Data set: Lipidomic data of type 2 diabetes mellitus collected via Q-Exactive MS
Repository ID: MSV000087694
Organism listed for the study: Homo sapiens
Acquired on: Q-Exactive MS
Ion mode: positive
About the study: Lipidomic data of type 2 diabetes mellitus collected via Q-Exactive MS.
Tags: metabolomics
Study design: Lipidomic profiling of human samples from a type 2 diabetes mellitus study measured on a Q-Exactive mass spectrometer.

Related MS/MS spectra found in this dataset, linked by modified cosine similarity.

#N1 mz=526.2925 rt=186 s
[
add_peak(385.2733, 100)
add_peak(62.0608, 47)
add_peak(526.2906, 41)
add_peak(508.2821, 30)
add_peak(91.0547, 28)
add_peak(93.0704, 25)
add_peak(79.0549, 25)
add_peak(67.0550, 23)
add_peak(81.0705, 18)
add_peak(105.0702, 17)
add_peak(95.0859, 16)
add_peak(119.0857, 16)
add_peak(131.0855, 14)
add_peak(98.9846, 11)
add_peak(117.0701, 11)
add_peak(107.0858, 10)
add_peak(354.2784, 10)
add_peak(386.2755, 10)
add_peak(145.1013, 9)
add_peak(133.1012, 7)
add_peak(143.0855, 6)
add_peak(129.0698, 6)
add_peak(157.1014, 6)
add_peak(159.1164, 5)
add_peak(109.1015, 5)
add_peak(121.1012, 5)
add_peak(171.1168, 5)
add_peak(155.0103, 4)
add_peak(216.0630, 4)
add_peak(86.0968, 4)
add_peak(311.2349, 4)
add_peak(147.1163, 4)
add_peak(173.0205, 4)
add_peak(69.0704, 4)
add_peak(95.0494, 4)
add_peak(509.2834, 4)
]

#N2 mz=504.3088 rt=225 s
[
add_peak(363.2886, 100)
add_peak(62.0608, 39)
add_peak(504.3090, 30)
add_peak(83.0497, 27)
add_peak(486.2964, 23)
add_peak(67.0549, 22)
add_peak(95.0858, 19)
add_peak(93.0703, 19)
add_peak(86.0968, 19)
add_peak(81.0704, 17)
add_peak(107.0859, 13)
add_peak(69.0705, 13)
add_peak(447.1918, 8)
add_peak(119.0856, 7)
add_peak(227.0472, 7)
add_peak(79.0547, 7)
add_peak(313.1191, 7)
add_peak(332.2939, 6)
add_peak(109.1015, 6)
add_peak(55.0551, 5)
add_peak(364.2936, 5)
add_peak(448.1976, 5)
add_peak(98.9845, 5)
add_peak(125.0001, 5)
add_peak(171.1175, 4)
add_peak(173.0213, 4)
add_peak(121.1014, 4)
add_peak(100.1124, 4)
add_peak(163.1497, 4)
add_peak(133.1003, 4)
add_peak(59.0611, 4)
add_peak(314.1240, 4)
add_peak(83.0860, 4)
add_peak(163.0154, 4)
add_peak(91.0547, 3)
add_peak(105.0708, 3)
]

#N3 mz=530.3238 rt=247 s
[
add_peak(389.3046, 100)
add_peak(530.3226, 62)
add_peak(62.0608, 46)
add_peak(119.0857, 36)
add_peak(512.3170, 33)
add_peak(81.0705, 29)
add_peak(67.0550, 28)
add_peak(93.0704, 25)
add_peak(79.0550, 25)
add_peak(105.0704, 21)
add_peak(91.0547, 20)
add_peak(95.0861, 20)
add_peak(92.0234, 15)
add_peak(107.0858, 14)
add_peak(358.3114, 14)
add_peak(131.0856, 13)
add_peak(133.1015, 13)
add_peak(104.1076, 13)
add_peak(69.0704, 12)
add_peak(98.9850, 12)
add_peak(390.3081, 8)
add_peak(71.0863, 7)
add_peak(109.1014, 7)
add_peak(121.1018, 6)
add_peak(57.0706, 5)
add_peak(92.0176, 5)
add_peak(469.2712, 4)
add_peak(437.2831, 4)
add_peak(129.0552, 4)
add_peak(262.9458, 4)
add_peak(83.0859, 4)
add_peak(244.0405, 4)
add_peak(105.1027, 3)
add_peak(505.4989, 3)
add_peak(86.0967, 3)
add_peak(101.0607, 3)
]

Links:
N3 vs N2: delta m/z 26.0150, +C2H2
N3 vs N1: delta m/z 4.0313, +H4

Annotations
N2: Lipid: LPE 20:3 (C25H46NO7P, [M+H]+).
N3: Fragments are those of a lysophosphatidylethanolamine. Mass fits LPE 22:4, C27H48NO7P, as [M+H]+.
N1: LPE 22:6, C27H44NO7P, [M+H]+; lysophosphatidylethanolamine by its class-specific fragments. Double-bond position and branching are not determined.
